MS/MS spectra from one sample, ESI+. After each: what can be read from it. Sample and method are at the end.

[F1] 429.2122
mz 53.0395 intens 13 C4H5+
mz 55.0551 intens 11 C4H7+
mz 57.0344 intens 19 C3H5O+
mz 67.0551 intens 23 C5H7+
mz 69.0343 intens 49 C4H5O+
mz 71.0499 intens 11 C4H7O+
mz 79.0551 intens 23 C6H7+
mz 81.0342 intens 100 C5H5O+
mz 81.0706 intens 28 C6H9+
mz 83.0499 intens 23 C5H7O+
mz 83.0862 intens 24 C6H11+
mz 85.0291 intens 27 C4H5O2+
mz 91.0547 intens 27 C7H7+
mz 93.0706 intens 18 C7H9+
mz 95.0497 intens 23 C6H7O+
mz 95.0860 intens 11 C7H11+
mz 97.0289 intens 57 C5H5O2+
mz 99.0446 intens 10 C5H7O2+
mz 105.0704 intens 18 C8H9+
mz 109.0288 intens 20 C6H5O2+
mz 111.0444 intens 10 C6H7O2+
mz 111.0809 intens 11 C7H11O+
mz 119.0859 intens 14 C9H11+
mz 121.1015 intens 11 C9H13+
mz 127.0393 intens 25 C6H7O3+
mz 129.0700 intens 9 C10H9+
mz 131.0856 intens 12 C10H11+
mz 133.1015 intens 11 C10H13+
mz 147.1170 intens 19 C11H15+
mz 157.1013 intens 13 C12H13+
mz 175.1115 intens 14 C12H15O+
mz 193.1225 intens 60 C12H17O2+
mz 211.1331 intens 99 C12H19O3+
mz 249.1497 intens 10 C15H21O3+ (C6H12O6 lost)
mz 285.1690 intens 15
mz 429.2124 intens 82 precursor
Which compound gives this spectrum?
Ion formula C21H33O9+; adduct and structure open. Collision energy 27.5.

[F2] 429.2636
mz 55.0551 intens 17 C4H7+
mz 57.0708 intens 7 C4H9+
mz 67.0551 intens 13 C5H7+
mz 69.0707 intens 33 C5H9+
mz 79.0549 intens 17 C6H7+
mz 81.0706 intens 24 C6H9+
mz 83.0862 intens 17 C6H11+
mz 91.0548 intens 15 C7H7+
mz 93.0704 intens 28 C7H9+
mz 95.0861 intens 19 C7H11+
mz 97.1017 intens 8 C7H13+
mz 105.0704 intens 13 C8H9+
mz 107.0860 intens 14 C8H11+
mz 109.1016 intens 11 C8H13+
mz 111.1174 intens 5 C8H15+
mz 119.0858 intens 8 C9H11+
mz 121.1014 intens 10 C9H13+
mz 123.1171 intens 6 C9H15+
mz 131.0857 intens 6 C10H11+
mz 133.1014 intens 7 C10H13+
mz 135.1170 intens 10 C10H15+
mz 145.1012 intens 8 C11H13+
mz 147.1169 intens 5 C11H15+
mz 149.0600 intens 5 C9H9O2+
mz 149.1326 intens 7 C11H17+
mz 151.0753 intens 5 C9H11O2+
mz 153.0547 intens 8 C8H9O3+
mz 155.0704 intens 5 C8H11O3+
mz 159.1169 intens 6 C12H15+
mz 167.0704 intens 100 C9H11O3+
mz 181.0497 intens 14 C9H9O4+
mz 189.0910 intens 5 C12H13O2+
mz 207.1017 intens 6 C12H15O3+
mz 257.1906 intens 5 C18H25O+ (C8H12O4 lost)
mz 411.2523 intens 11
mz 429.2638 intens 12 precursor
Which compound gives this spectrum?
Ion formula C26H37O5+; adduct and structure open. Collision energy 27.5.

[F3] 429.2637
mz 55.0551 intens 23 C4H7+
mz 67.0551 intens 71 C5H7+
mz 69.0344 intens 19
mz 69.0705 intens 31
mz 79.0549 intens 68 C6H7+
mz 81.0706 intens 89 C6H9+
mz 91.0546 intens 90 C7H7+
mz 93.0704 intens 90 C7H9+
mz 95.0497 intens 45 C6H7O+
mz 95.0862 intens 68 C7H11+
mz 98.9848 intens 34
mz 105.0704 intens 95 C8H9+
mz 107.0859 intens 48 C8H11+
mz 109.1018 intens 38 C8H13+
mz 117.0701 intens 25 C9H9+
mz 119.0858 intens 66 C9H11+
mz 121.1012 intens 38 C9H13+
mz 131.0858 intens 77 C10H11+
mz 133.1015 intens 56 C10H13+
mz 135.1168 intens 32 C10H15+
mz 137.0599 intens 30
mz 145.1012 intens 55 C11H13+
mz 147.1172 intens 35 C11H15+
mz 149.1326 intens 19 C11H17+
mz 151.0755 intens 52 C9H11O2+
mz 153.0545 intens 20 C8H9O3+
mz 155.0703 intens 100
mz 157.1014 intens 20 C12H13+
mz 159.1172 intens 43 C12H15+
mz 167.0704 intens 52 C9H11O3+
mz 173.1322 intens 18 C13H17+
mz 181.0496 intens 93
mz 199.1481 intens 31
mz 257.1906 intens 33
mz 275.2010 intens 79
mz 429.2629 intens 24 precursor
Best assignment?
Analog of Resibufogenin (CC12CCC(O)CC1CCC1C2CCC2(C)C(c3ccc(=O)oc3)CC3OC312); mass difference +44.0262, +C2H4O. So [M+H]+ of C26H36O5. The formula is firmer than the structure. Collision energy 27.5.

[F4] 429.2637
mz 55.0551 intens 2
mz 67.0551 intens 6 C5H7+
mz 79.0549 intens 9 C6H7+
mz 81.0706 intens 5 C6H9+
mz 91.0549 intens 3
mz 93.0704 intens 8 C7H9+
mz 95.0861 intens 4
mz 105.0703 intens 2
mz 121.1014 intens 4 C9H13+
mz 137.0600 intens 2
mz 155.0703 intens 9 C8H11O3+
mz 181.0496 intens 100 C9H9O4+
mz 197.0813 intens 2
mz 411.2525 intens 8 C26H35O4+ (H2O lost)
What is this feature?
Ion formula C26H37O5+; adduct and structure open. Collision energy 27.5.

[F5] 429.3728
mz 55.0550 intens 2
mz 57.0708 intens 16 C4H9+
mz 67.0551 intens 4 C5H7+
mz 69.0707 intens 4 C5H9+
mz 71.0863 intens 11 C5H11+
mz 81.0706 intens 9 C6H9+
mz 83.0860 intens 3
mz 85.1018 intens 8 C6H13+
mz 91.0546 intens 2
mz 93.0704 intens 3
mz 95.0861 intens 7 C7H11+
mz 105.0702 intens 3
mz 107.0858 intens 5 C8H11+
mz 109.1018 intens 6 C8H13+
mz 119.0857 intens 4
mz 121.1014 intens 4
mz 135.0805 intens 4 C9H11O+
mz 135.1168 intens 3
mz 137.0962 intens 10 C9H13O+
mz 149.0961 intens 14 C10H13O+
mz 159.1166 intens 3
mz 163.1117 intens 18 C11H15O+
mz 165.0911 intens 100 C10H13O2+
mz 173.0959 intens 3
mz 175.1117 intens 5 C12H15O+
mz 177.0911 intens 12 C11H13O2+
mz 187.1114 intens 3
mz 191.1068 intens 9 C12H15O2+
mz 201.1281 intens 3
mz 205.1223 intens 10 C13H17O2+
mz 219.1381 intens 5 C14H19O2+
mz 233.1536 intens 4 C15H21O2+ (C14H28 lost)
mz 275.2006 intens 2
mz 401.3410 intens 2
mz 411.3611 intens 3
mz 429.3727 intens 40 precursor
Best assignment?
Ion formula C29H49O2+; adduct and structure open. Likely class: Prenol lipids. Collision energy 27.5.

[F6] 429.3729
mz 55.0552 intens 6 C4H7+
mz 57.0708 intens 18 C4H9+
mz 67.0551 intens 12 C5H7+
mz 69.0707 intens 7 C5H9+
mz 71.0863 intens 12 C5H11+
mz 79.0550 intens 4 C6H7+
mz 81.0706 intens 18 C6H9+
mz 83.0496 intens 4
mz 83.0862 intens 4 C6H11+
mz 85.1019 intens 6 C6H13+
mz 91.0544 intens 4 C7H7+
mz 93.0706 intens 5 C7H9+
mz 95.0862 intens 12 C7H11+
mz 105.0703 intens 5 C8H9+
mz 107.0860 intens 8 C8H11+
mz 109.1015 intens 11 C8H13+
mz 119.0858 intens 5 C9H11+
mz 121.1016 intens 6 C9H13+
mz 135.0806 intens 5 C9H11O+
mz 137.0962 intens 10 C9H13O+
mz 145.1013 intens 3
mz 149.0961 intens 16 C10H13O+
mz 151.0758 intens 5 C9H11O2+
mz 163.1120 intens 19 C11H15O+
mz 165.0912 intens 100 C10H13O2+
mz 167.0706 intens 6
mz 169.0863 intens 4
mz 175.1119 intens 7 C12H15O+
mz 177.0913 intens 13 C11H13O2+
mz 191.1067 intens 11 C12H15O2+
mz 195.0653 intens 9
mz 201.1276 intens 4
mz 205.1223 intens 11 C13H17O2+
mz 219.1374 intens 5 C14H19O2+
mz 233.1550 intens 4
mz 429.3728 intens 32 precursor
Which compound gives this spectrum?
Ion formula C29H49O2+; adduct and structure open. Likely class: Prenol lipids. Collision energy 27.5.
Structure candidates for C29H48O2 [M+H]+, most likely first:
  Cc1c(C)c2c(c(C)c1O)CCC(C)(C=CCC(C)CCCC(C)CCCC(C)C)O2 (0.26)
  something else (0.74)

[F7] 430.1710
mz 53.0395 intens 10 C4H5+
mz 55.0187 intens 13 C3H3O+
mz 57.0344 intens 7 C3H5O+
mz 61.0294 intens 8 C2H5O2+
mz 68.9978 intens 3
mz 69.0343 intens 35 C4H5O+
mz 71.0501 intens 5 C4H7O+
mz 73.0292 intens 11 C3H5O2+
mz 81.0342 intens 40 C5H5O+
mz 81.0706 intens 3
mz 85.0291 intens 100 C4H5O2+
mz 87.0084 intens 34 C3H3O3+
mz 91.0397 intens 4
mz 97.0290 intens 37 C5H5O2+
mz 99.0446 intens 19 C5H7O2+
mz 105.0187 intens 29 C3H5O4+
mz 105.0705 intens 6 C8H9+
mz 107.0859 intens 3
mz 108.0450 intens 9
mz 109.0288 intens 40 C6H5O2+
mz 117.0186 intens 6 C4H5O4+
mz 127.0392 intens 69 C6H7O3+
mz 129.0186 intens 4
mz 133.0650 intens 4
mz 137.0598 intens 14 C8H9O2+
mz 145.0497 intens 34 C6H9O4+
mz 147.0289 intens 5 C5H7O5+
mz 159.0290 intens 28 C6H7O5+
mz 165.0915 intens 13 C10H13O2+
mz 177.0917 intens 4 C11H13O2+
mz 189.0918 intens 5 C12H13O2+
mz 230.0668 intens 4
mz 231.0503 intens 13 C9H11O7+ (C10H17NO3 lost)
mz 248.0769 intens 5 C9H14NO7+ (C10H14O3 lost)
mz 255.1029 intens 4 C16H15O3+ (C3H13NO7 lost)
mz 273.1121 intens 3
Annotation?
Ion C19H28NO10+, likely [M+NH4]+ of C19H24O10; structure open. Collision energy 27.5.
Structure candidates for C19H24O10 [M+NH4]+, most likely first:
  C=CCc1ccc(OC2OC(COC(=O)CC(=O)O)C(O)C(O)C2O)c(OC)c1 (0.26)
  something else (0.74)

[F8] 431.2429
mz 55.0551 intens 26 C4H7+
mz 67.0551 intens 71 C5H7+
mz 69.0344 intens 27 C4H5O+
mz 79.0549 intens 72 C6H7+
mz 81.0706 intens 100 C6H9+
mz 83.0500 intens 23 C5H7O+
mz 91.0548 intens 80 C7H7+
mz 93.0705 intens 64 C7H9+
mz 95.0498 intens 28 C6H7O+
mz 95.0861 intens 56 C7H11+
mz 97.0653 intens 17 C6H9O+
mz 105.0703 intens 78 C8H9+
mz 107.0497 intens 18 C7H7O+
mz 107.0860 intens 50 C8H11+
mz 117.0700 intens 21 C9H9+
mz 119.0858 intens 49 C9H11+
mz 121.1014 intens 24 C9H13+
mz 123.0808 intens 18 C8H11O+
mz 129.0703 intens 17 C10H9+
mz 131.0858 intens 46 C10H11+
mz 133.1016 intens 29 C10H13+
mz 135.1170 intens 17 C10H15+
mz 141.0548 intens 55 C7H9O3+
mz 145.1012 intens 26 C11H13+
mz 147.1170 intens 18 C11H15+
mz 153.0547 intens 51 C8H9O3+
mz 157.1009 intens 20 C12H13+
mz 167.0342 intens 97 C8H7O4+
mz 177.0548 intens 17 C10H9O3+
mz 179.0705 intens 17 C10H11O3+
mz 191.0705 intens 19 C11H11O3+
mz 273.1848 intens 48 C18H25O2+ (C7H10O4 lost)
mz 369.2049 intens 25
mz 395.2216 intens 53 C25H31O4+ (2 H2O lost)
mz 413.2320 intens 85 C25H33O5+ (H2O lost)
mz 431.2386 intens 38 precursor
What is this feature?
Ion formula C25H35O6+; adduct and structure open. Collision energy 27.5.

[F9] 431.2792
mz 55.0552 intens 13 C4H7+
mz 67.0551 intens 95 C5H7+
mz 69.0343 intens 6 C4H5O+
mz 69.0706 intens 11 C5H9+
mz 79.0549 intens 34 C6H7+
mz 81.0706 intens 100 C6H9+
mz 91.0547 intens 23 C7H7+
mz 93.0705 intens 29 C7H9+
mz 95.0500 intens 8 C6H7O+
mz 95.0861 intens 71 C7H11+
mz 105.0701 intens 18 C8H9+
mz 107.0496 intens 6 C7H7O+
mz 107.0858 intens 20 C8H11+
mz 109.0650 intens 6 C7H9O+
mz 109.1016 intens 37 C8H13+
mz 111.0443 intens 7 C6H7O2+
mz 117.0702 intens 8 C9H9+
mz 119.0858 intens 24 C9H11+
mz 121.1013 intens 15 C9H13+
mz 123.1171 intens 24 C9H15+
mz 129.0697 intens 6 C10H9+
mz 131.0858 intens 14 C10H11+
mz 133.1012 intens 11 C10H13+
mz 135.1171 intens 9 C10H15+
mz 137.1325 intens 8 C10H17+
mz 141.0549 intens 9 C7H9O3+
mz 143.0850 intens 6 C11H11+
mz 145.1012 intens 9 C11H13+
mz 147.0807 intens 7 C10H11O+
mz 147.1163 intens 9 C11H15+
mz 153.0548 intens 24 C8H9O3+
mz 159.1169 intens 6 C12H15+
mz 167.0338 intens 12 C8H7O4+
mz 395.2176 intens 13
mz 413.2308 intens 8
mz 431.2839 intens 26 precursor
Identity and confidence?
Ion formula C26H39O5+; adduct and structure open. Collision energy 27.5.

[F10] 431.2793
mz 55.0551 intens 14 C4H7+
mz 67.0551 intens 92 C5H7+
mz 69.0707 intens 19 C5H9+
mz 79.0550 intens 53 C6H7+
mz 81.0706 intens 100 C6H9+
mz 83.0133 intens 9 C4H3O2+
mz 83.0859 intens 10 C6H11+
mz 91.0547 intens 30 C7H7+
mz 93.0705 intens 48 C7H9+
mz 95.0861 intens 68 C7H11+
mz 97.1017 intens 8 C7H13+
mz 105.0704 intens 23 C8H9+
mz 107.0859 intens 31 C8H11+
mz 109.1016 intens 48 C8H13+
mz 119.0860 intens 22 C9H11+
mz 121.1016 intens 25 C9H13+
mz 123.1170 intens 21 C9H15+
mz 133.1016 intens 22 C10H13+
mz 135.1166 intens 18 C10H15+
mz 137.0600 intens 12 C8H9O2+
mz 145.1013 intens 8 C11H13+
mz 147.1166 intens 8 C11H15+
mz 149.1324 intens 13 C11H17+
mz 151.0753 intens 13 C9H11O2+
mz 153.0549 intens 21 C8H9O3+
mz 155.0705 intens 18 C8H11O3+
mz 161.1326 intens 9 C12H17+
mz 163.1487 intens 9 C12H19+
mz 167.0706 intens 38 C9H11O3+
mz 181.0496 intens 65 C9H9O4+
mz 193.0863 intens 10 C11H13O3+
mz 217.1953 intens 9 C16H25+
mz 259.2058 intens 14 C18H27O+ (C8H12O4 lost)
mz 395.2591 intens 10 C26H35O3+ (2 H2O lost)
mz 413.2667 intens 27
mz 431.2781 intens 11 precursor
Identity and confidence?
Ion formula C26H39O5+; adduct and structure open. Collision energy 27.5.

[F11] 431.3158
mz 55.0188 intens 2
mz 55.0551 intens 4 C4H7+
mz 57.0708 intens 20 C4H9+
mz 67.0551 intens 6 C5H7+
mz 69.0706 intens 5 C5H9+
mz 79.0550 intens 4 C6H7+
mz 81.0706 intens 12 C6H9+
mz 83.0135 intens 12 C4H3O2+
mz 83.0860 intens 2
mz 85.0655 intens 14 C5H9O+
mz 91.0547 intens 3
mz 93.0706 intens 3 C7H9+
mz 95.0862 intens 10 C7H11+
mz 97.0288 intens 3
mz 105.0702 intens 2
mz 107.0497 intens 4 C7H7O+
mz 107.0859 intens 3
mz 109.1015 intens 6 C8H13+
mz 119.0858 intens 2
mz 121.0650 intens 3
mz 121.1015 intens 2
mz 123.0811 intens 2
mz 123.1172 intens 4 C9H15+
mz 125.0600 intens 11 C7H9O2+
mz 137.0598 intens 12 C8H9O2+
mz 151.0755 intens 19 C9H11O2+
mz 153.0547 intens 73 C8H9O3+
mz 163.0754 intens 2
mz 165.0916 intens 4 C10H13O2+
mz 167.0707 intens 5 C9H11O3+
mz 179.0703 intens 5 C10H11O3+
mz 193.0862 intens 15 C11H13O3+
mz 207.1017 intens 2
mz 221.1179 intens 2
mz 413.3052 intens 3
mz 431.3156 intens 100 precursor
Which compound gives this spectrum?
Ion formula C27H43O4+; adduct and structure open. Collision energy 27.5.

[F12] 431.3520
mz 55.0550 intens 2
mz 67.0551 intens 6 C5H7+
mz 69.0708 intens 3
mz 79.0548 intens 3
mz 81.0706 intens 6 C6H9+
mz 93.0705 intens 3
mz 95.0861 intens 11 C7H11+
mz 105.0705 intens 2
mz 109.1016 intens 4
mz 123.0807 intens 10 C8H11O+
mz 135.0808 intens 3
mz 151.0755 intens 100 C9H11O2+
What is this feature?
Ion formula C28H47O3+; adduct and structure open. Likely class: Prenol lipids. Collision energy 27.5.

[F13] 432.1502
mz 58.0660 intens 11 C3H8N+
mz 70.0659 intens 5 C4H8N+
mz 72.0451 intens 4 C3H6NO+
mz 76.0764 intens 25 C3H10NO+
mz 79.0184 intens 2
mz 81.0342 intens 5 C5H5O+
mz 85.0289 intens 2
mz 88.0761 intens 2
mz 97.0290 intens 4
mz 100.0762 intens 73 C5H10NO+
mz 109.0288 intens 4 C6H5O2+
mz 118.0866 intens 100 C5H12NO2+
mz 127.0389 intens 4
mz 143.0338 intens 3
mz 153.0184 intens 47 C7H5O4+
mz 171.0291 intens 5 C7H7O5+
mz 277.0340 intens 4
mz 297.0603 intens 4 C13H13O8+ (C5H13NO3 lost)
mz 303.0135 intens 12
mz 315.0710 intens 2
mz 376.9823 intens 4
mz 394.9916 intens 5
Annotation?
Ion C18H26NO11+, likely [M+H]+ of C18H25NO11; structure open. Collision energy 27.5.
Structure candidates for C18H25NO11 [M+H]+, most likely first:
  CC(=O)NCCCOC1OC(COC(=O)c2cc(O)c(O)c(O)c2)C(O)C(O)C1O (in silico) (0.24)
  something else (0.76)

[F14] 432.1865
mz 53.0395 intens 2
mz 55.0551 intens 5 C4H7+
mz 67.0550 intens 4
mz 69.0343 intens 7 C4H5O+
mz 73.0656 intens 13 C4H9O+
mz 76.0766 intens 2
mz 79.0549 intens 4
mz 81.0343 intens 7 C5H5O+
mz 81.0704 intens 2
mz 83.0500 intens 5 C5H7O+
mz 85.0292 intens 9 C4H5O2+
mz 92.0501 intens 4
mz 96.0814 intens 3
mz 97.0290 intens 7 C5H5O2+
mz 99.0445 intens 2
mz 100.0761 intens 2
mz 106.0656 intens 31 C7H8N+
mz 108.0812 intens 87 C7H10N+
mz 109.0288 intens 5 C6H5O2+
mz 118.0867 intens 8 C5H12NO2+
mz 123.0681 intens 6
mz 124.0759 intens 34 C7H10NO+
mz 127.0392 intens 10 C6H7O3+
mz 134.0602 intens 22 C8H8NO+
mz 136.0758 intens 17 C8H10NO+
mz 137.0234 intens 3
mz 145.0497 intens 4 C6H9O4+
mz 152.0707 intens 94 C8H10NO2+
mz 153.0184 intens 21 C7H5O4+
mz 154.0215 intens 4
mz 164.0706 intens 2
mz 170.0813 intens 37 C8H12NO3+
mz 171.0293 intens 3
mz 226.1078 intens 2
mz 414.1762 intens 30 C19H28NO9+ (H2O lost)
mz 432.1869 intens 100 precursor
What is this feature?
Ion formula C19H30NO10+; adduct and structure open. Collision energy 27.5.

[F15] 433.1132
mz 73.0292 intens 10 C3H5O2+
mz 81.0705 intens 2
mz 93.0702 intens 2
mz 95.0860 intens 2
mz 107.0858 intens 2
mz 121.0287 intens 3
mz 167.0339 intens 4 C8H7O4+
mz 181.0497 intens 3
mz 301.0707 intens 100 C16H13O6+ (C5H8O4 lost)
mz 433.1099 intens 2 precursor
Annotation?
Ion formula C21H21O10+; adduct and structure open. Likely class: Flavonoids. Collision energy 27.5.

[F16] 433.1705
mz 69.0343 intens 3
mz 79.0185 intens 4
mz 81.0342 intens 6 C5H5O+
mz 85.0291 intens 5 C4H5O2+
mz 97.0292 intens 4 C5H5O2+
mz 109.0288 intens 5 C6H5O2+
mz 113.0348 intens 4
mz 125.0237 intens 4
mz 127.0392 intens 8 C6H7O3+
mz 143.0339 intens 5 C6H7O4+
mz 153.0184 intens 100 C7H5O4+
mz 171.0289 intens 9 C7H7O5+
mz 229.1190 intens 2
mz 243.1347 intens 4
mz 297.0600 intens 3
mz 315.0710 intens 8 C13H15O9+ (C6H14O2 lost)
What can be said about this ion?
Ion C19H29O11+, likely [M+H]+ of C19H28O11; structure open. Likely class: Fatty Acyls. Collision energy 27.5.

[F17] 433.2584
mz 55.0551 intens 33 C4H7+
mz 67.0551 intens 50 C5H7+
mz 69.0707 intens 20 C5H9+
mz 79.0550 intens 49 C6H7+
mz 81.0706 intens 48 C6H9+
mz 91.0548 intens 44 C7H7+
mz 93.0705 intens 42 C7H9+
mz 95.0497 intens 36 C6H7O+
mz 95.0861 intens 33 C7H11+
mz 97.1017 intens 23 C7H13+
mz 105.0704 intens 46 C8H9+
mz 107.0497 intens 19 C7H7O+
mz 107.0860 intens 38 C8H11+
mz 109.1016 intens 19 C8H13+
mz 117.0702 intens 18 C9H9+
mz 119.0859 intens 38 C9H11+
mz 121.0651 intens 19 C8H9O+
mz 121.1014 intens 22 C9H13+
mz 125.0964 intens 20 C8H13O+
mz 129.0701 intens 24 C10H9+
mz 131.0858 intens 34 C10H11+
mz 133.1013 intens 22 C10H13+
mz 143.0858 intens 20 C11H11+
mz 145.0648 intens 23 C10H9O+
mz 145.1014 intens 35 C11H13+
mz 149.0962 intens 24 C10H13O+
mz 157.1014 intens 20 C12H13+
mz 159.1170 intens 21 C12H15+
mz 169.1016 intens 20 C13H13+
mz 171.1167 intens 29 C13H15+
mz 187.1484 intens 20 C14H19+
mz 199.1485 intens 21 C15H19+
mz 323.2010 intens 26 C22H27O2+ (C3H10O4 lost)
mz 341.2114 intens 100 C22H29O3+ (C3H8O3 lost)
mz 415.2482 intens 41 C25H35O5+ (H2O lost)
mz 433.2574 intens 75 precursor
Which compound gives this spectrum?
Ion formula C25H37O6+; adduct and structure open. Collision energy 27.5.

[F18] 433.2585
mz 55.0551 intens 30 C4H7+
mz 67.0551 intens 37 C5H7+
mz 69.0708 intens 11 C5H9+
mz 79.0549 intens 47 C6H7+
mz 81.0706 intens 32 C6H9+
mz 83.0863 intens 13 C6H11+
mz 91.0548 intens 38 C7H7+
mz 93.0705 intens 33 C7H9+
mz 95.0497 intens 35 C6H7O+
mz 95.0860 intens 19 C7H11+
mz 97.1018 intens 20 C7H13+
mz 105.0703 intens 29 C8H9+
mz 107.0495 intens 14 C7H7O+
mz 107.0860 intens 22 C8H11+
mz 117.0701 intens 17 C9H9+
mz 119.0858 intens 14 C9H11+
mz 121.0650 intens 15 C8H9O+
mz 121.1014 intens 16 C9H13+
mz 125.0962 intens 18 C8H13O+
mz 129.0701 intens 24 C10H9+
mz 131.0491 intens 12 C9H7O+
mz 131.0858 intens 26 C10H11+
mz 143.0857 intens 14 C11H11+
mz 145.0650 intens 23 C10H9O+
mz 145.1013 intens 12 C11H13+
mz 149.0962 intens 23 C10H13O+
mz 155.0854 intens 10 C12H11+
mz 169.1013 intens 11 C13H13+
mz 171.1170 intens 18 C13H15+
mz 187.1117 intens 11 C13H15O+
mz 189.1122 intens 11 C9H17O4+
mz 189.1278 intens 12 C13H17O+
mz 323.2008 intens 23 C22H27O2+ (C3H10O4 lost)
mz 341.2112 intens 100 C22H29O3+ (C3H8O3 lost)
mz 415.2474 intens 39
mz 433.2588 intens 76 precursor
What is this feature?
Ion formula C25H37O6+; adduct and structure open. Collision energy 27.5.

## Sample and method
Species named by the depositors: Syzygium hancei
MS platform: Q Exactive
Project: Reference metabolome of Syzygium hancei, several tissues, redundant spectra removed
